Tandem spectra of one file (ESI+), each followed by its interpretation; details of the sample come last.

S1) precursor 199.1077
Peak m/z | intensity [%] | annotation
70.0657 | 9.2 | C4H8N+
72.0810 | 18.1 | C4H10N+
74.0968 | 33.1 | C4H12N+
82.0653 | 2.3 | 
84.0810 | 9.3 | C5H10N+
84.9599 | 25.4 | 
86.0966 | 3.1 | C5H12N+
100.0757 | 12.2 | C5H10NO+
102.9704 | 3.0 | 
110.0839 | 4.7 | 
121.0760 | 4.1 | C7H9N2+
124.0759 | 2.5 | 
128.0709 | 4.0 | C6H10NO2+
136.0760 | 2.8 | C8H10NO+
137.1081 | 3.0 | C8H13N2+
152.0706 | 4.4 | C8H10NO2+
153.1025 | 63.4 | C8H13N2O+
155.0812 | 2.4 | 
163.0867 | 10.0 | C9H11N2O+
181.0975 | 26.1 | C9H13N2O2+
182.0933 | 5.2 | 
199.1078 | 100.0 | precursor
-> The ion is C9H15N2O3+. Confidence 0.99. It comes off at 0.4 min.

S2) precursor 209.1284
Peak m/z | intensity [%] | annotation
55.0548 | 32.5 | C4H7+
59.0496 | 5.1 | C3H7O+
83.0494 | 17.2 | C5H7O+
84.9597 | 2.8 | 
86.0602 | 26.2 | C4H8NO+
87.0442 | 41.9 | C4H7O2+
101.0598 | 75.1 | C5H9O2+
109.0761 | 79.2 | C6H9N2+
110.0600 | 2.5 | 
123.0918 | 37.7 | C7H11N2+
137.1075 | 7.6 | C8H13N2+
149.1076 | 17.8 | C9H13N2+
150.0547 | 2.8 | 
150.0915 | 2.8 | 
150.1113 | 3.1 | 
151.0867 | 5.8 | C8H11N2O+
191.1291 | 2.4 | 
209.1286 | 100.0 | precursor
-> The ion is C11H17N2O2+. Confidence 0.97. It comes off at 0.4 min.

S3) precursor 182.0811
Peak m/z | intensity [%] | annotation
59.0496 | 4.7 | C3H7O+
87.0443 | 2.7 | 
91.0543 | 7.1 | C7H7+ benzyl/tropylium
95.0495 | 2.4 | 
96.0444 | 3.1 | 
109.0761 | 3.6 | 
113.9640 | 3.8 | 
119.0492 | 22.8 | C8H7O+
122.0841 | 6.0 | 
123.0441 | 36.4 | C7H7O2+
123.0918 | 12.9 | 
136.0758 | 100.0 | C8H10NO+ tyrosine immonium
137.0798 | 3.4 | 
137.1074 | 70.8 | 
138.1111 | 10.2 | 
147.0441 | 19.5 | C9H7O2+
154.0501 | 11.4 | C7H8NO3+
154.0722 | 4.3 | 
159.0133 | 9.1 | 
165.0548 | 38.9 | C9H9O3+
166.0588 | 2.4 | 
182.0814 | 10.2 | precursor
-> [M+H]+ of C9H11NO3: Tyrosine, NC(Cc1ccc(O)cc1)C(=O)O. Confidence 0.94. It comes off at 0.3 min.
Candidates for C9H11NO3 [M+H]+, with the chance of each: Tyrosine, NC(Cc1ccc(O)cc1)C(=O)O, p=0.94; not listed, p=0.06

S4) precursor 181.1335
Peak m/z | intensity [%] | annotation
59.0496 | 14.6 | C3H7O+
109.0760 | 2.0 | 
119.0491 | 4.3 | 
121.0759 | 1.7 | 
122.0842 | 4.0 | 
123.0441 | 6.9 | 
123.0917 | 42.3 | C7H11N2+
124.0953 | 1.4 | 
136.0759 | 21.8 | C8H10NO+
137.1074 | 60.3 | C8H13N2+
138.0662 | 5.0 | 
138.1110 | 2.2 | 
139.0870 | 1.3 | 
147.0443 | 4.0 | 
154.0502 | 2.9 | 
154.0725 | 4.1 | 
159.0131 | 3.4 | 
164.0710 | 2.0 | 
165.0547 | 8.0 | 
181.1336 | 100.0 | precursor
-> The ion is C10H17N2O+. Confidence 0.99. It comes off at 0.4 min.

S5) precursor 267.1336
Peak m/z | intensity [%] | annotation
55.0548 | 29.9 | C4H7+
59.0495 | 5.1 | C3H7O+
83.0494 | 12.6 | C5H7O+
84.9598 | 4.6 | 
86.0601 | 3.3 | C4H8NO+
87.0443 | 6.9 | C4H7O2+
101.0598 | 60.0 | C5H9O2+
121.0762 | 13.4 | C7H9N2+
123.0917 | 33.6 | C7H11N2+
135.0914 | 3.7 | C8H11N2+
136.0619 | 27.0 | 
139.0862 | 5.5 | C7H11N2O+
144.0654 | 4.4 | C6H10NO3+
149.0714 | 13.4 | C8H9N2O+
150.0548 | 3.2 | C8H8NO2+
163.0866 | 4.0 | C9H11N2O+
164.0706 | 7.1 | C9H10NO2+
167.0816 | 36.0 | C8H11N2O2+
208.0606 | 24.3 | C10H10NO4+
223.1443 | 73.5 | C12H19N2O2+
224.1471 | 4.9 | 
267.1336 | 100.0 | precursor
-> The ion is C13H19N2O4+. This ion alone may not settle the call. Confidence 0.92. It comes off at 0.4 min.

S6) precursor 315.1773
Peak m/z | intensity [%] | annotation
70.0655 | 100.0 | C4H8N+
72.0810 | 7.5 | C4H10N+
84.0811 | 7.5 | C5H10N+
109.9725 | 6.3 | 
112.0872 | 14.4 | C5H10N3+
115.0866 | 11.6 | C5H11N2O+
116.0705 | 43.1 | C5H10NO2+
140.1065 | 7.3 | C8H14NO+
141.0646 | 6.6 | 
150.0564 | 6.5 | 
158.0920 | 7.0 | C6H12N3O2+
158.1177 | 11.8 | C8H16NO2+
175.1191 | 22.8 | C6H15N4O2+
179.0336 | 7.5 | 
197.0938 | 5.6 | 
200.1139 | 14.0 | C7H14N5O2+
218.1250 | 10.5 | C7H16N5O3+
255.1461 | 13.2 | C11H19N4O3+
272.1724 | 61.9 | C11H22N5O3+
298.1502 | 29.1 | C12H20N5O4+
298.1824 | 7.7 | 
315.1814 | 65.3 | precursor
-> Ion C12H23N6O4+, likely [M+H]+ of C12H22N6O4; structure open. Confidence 0.95. It comes off at 0.4 min.

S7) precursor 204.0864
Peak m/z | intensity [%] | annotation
60.0449 | 15.5 | C2H6NO+
70.0656 | 13.0 | C4H8N+
84.0446 | 76.0 | C4H6NO+
84.0809 | 54.3 | C5H10N+
84.9600 | 13.0 | 
86.0966 | 23.5 | C5H12N+
95.0603 | 20.4 | 
96.0445 | 13.9 | C5H6NO+
98.0602 | 16.8 | C5H8NO+
101.0600 | 10.0 | C5H9O2+
126.0551 | 100.0 | C6H8NO2+
129.1022 | 18.8 | 
130.0866 | 23.9 | C6H12NO2+
138.0551 | 48.1 | C7H8NO2+
140.1069 | 24.1 | 
144.0657 | 53.3 | C6H10NO3+
144.1021 | 22.1 | 
158.0126 | 15.5 | 
158.1180 | 15.5 | 
160.0873 | 10.8 | 
186.0077 | 10.4 | 
186.0655 | 50.9 | 
-> The ion is C8H14NO5+. Confidence 1.00. It comes off at 0.3 min.

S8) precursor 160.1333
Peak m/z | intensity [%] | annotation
55.0548 | 10.1 | C4H7+
59.0496 | 1.7 | 
60.0812 | 29.3 | C3H10N+
70.0655 | 1.3 | 
83.0493 | 6.4 | C5H7O+
101.0598 | 46.9 | C5H9O2+
102.0631 | 1.2 | 
128.0193 | 1.6 | 
133.0346 | 1.5 | 
160.1333 | 100.0 | precursor
-> The ion is C8H18NO2+. Confidence 1.00. It comes off at 0.3 min.

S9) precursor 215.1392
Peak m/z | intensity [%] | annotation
55.0548 | 4.3 | C4H7+
70.0655 | 22.0 | C4H8N+
72.0811 | 55.7 | C4H10N+
84.0810 | 6.3 | C5H10N+
84.9599 | 13.8 | 
98.0966 | 4.9 | 
101.0596 | 4.7 | 
102.9706 | 2.2 | 
116.0707 | 100.0 | C5H10NO2+
156.1026 | 2.1 | 
158.9281 | 6.0 | 
176.9388 | 7.9 | 
197.0926 | 2.5 | 
198.1490 | 5.9 | 
215.1394 | 14.3 | precursor
-> C10H18N2O3, [M+H]+: Valylproline or an isomer (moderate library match). CC(C)C(N)C(=O)N1CCCC1C(=O)O. It comes off at 0.4 min.

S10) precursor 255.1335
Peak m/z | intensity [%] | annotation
70.0654 | 1.6 | 
84.0810 | 6.8 | C5H10N+
84.9596 | 5.9 | 
89.0234 | 1.5 | 
109.0758 | 1.7 | 
121.0762 | 1.6 | 
123.0551 | 4.2 | C6H7N2O+
123.0917 | 53.6 | C7H11N2+
124.0948 | 1.6 | 
139.0503 | 12.7 | C6H7N2O2+
139.0866 | 1.6 | 
158.9282 | 1.6 | 
167.0816 | 8.0 | C8H11N2O2+
167.1178 | 2.0 | 
195.1131 | 11.4 | C10H15N2O2+
208.0596 | 2.0 | 
209.1283 | 6.5 | C11H17N2O2+
210.0871 | 3.4 | 
210.1243 | 14.4 | 
232.9279 | 7.9 | 
250.9380 | 1.6 | 
255.1336 | 100.0 | precursor
-> The ion is C12H19N2O4+. Confidence 0.94. It comes off at 0.4 min.

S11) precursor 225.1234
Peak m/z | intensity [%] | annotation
55.0548 | 5.4 | C4H7+
57.0340 | 0.8 | C3H5O+
59.0496 | 1.3 | C3H7O+
83.0494 | 2.4 | C5H7O+
84.9598 | 0.7 | 
85.0285 | 0.7 | 
101.0598 | 10.1 | C5H9O2+
108.0444 | 9.3 | C6H6NO+
109.0762 | 4.8 | C6H9N2+
123.0917 | 11.9 | C7H11N2+
126.0550 | 18.3 | C6H8NO2+
135.0917 | 6.5 | C8H11N2+
136.0997 | 1.3 | 
137.1075 | 1.3 | C8H13N2+
153.1025 | 3.7 | C8H13N2O+
163.0866 | 2.7 | C9H11N2O+
179.1179 | 13.0 | C10H15N2O+
181.0977 | 2.2 | C9H13N2O2+
181.1336 | 6.2 | C10H17N2O+
207.1124 | 1.3 | C11H15N2O2+
225.1235 | 100.0 | precursor
-> Ion C11H17N2O3+, likely [M+H]+ of C11H16N2O3; structure open. Confidence 0.75. It comes off at 0.4 min.

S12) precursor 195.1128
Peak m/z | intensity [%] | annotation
55.0548 | 6.9 | C4H7+
58.0657 | 1.1 | 
59.0497 | 1.2 | 
83.0494 | 3.8 | C5H7O+
87.0443 | 5.9 | C4H7O2+
94.0653 | 1.3 | 
96.0444 | 23.2 | C5H6NO+
101.0598 | 14.9 | C5H9O2+
109.0761 | 5.2 | C6H9N2+
122.0840 | 5.1 | C7H10N2+•
123.0918 | 38.4 | C7H11N2+
124.0954 | 1.0 | 
135.0440 | 3.9 | C8H7O2+
135.0917 | 15.3 | C8H11N2+
136.1003 | 3.4 | 
137.1076 | 4.8 | C8H13N2+
149.1076 | 2.0 | C9H13N2+
150.1029 | 1.3 | 
151.1231 | 49.1 | C9H15N2+
152.1264 | 1.4 | 
179.1292 | 1.4 | 
195.1128 | 100.0 | precursor
-> The ion is C10H15N2O2+. Confidence 0.99. It comes off at 0.4 min.

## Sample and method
Organism or sample type: Rattus norvegicus
Acquired on: Q Exactive
Preparation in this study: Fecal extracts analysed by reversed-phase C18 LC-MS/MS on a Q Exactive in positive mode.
Run details: setting: normal light-dark cycle; material: feces; treatment: control diet
Title: ONR Primary - Rat - fecal
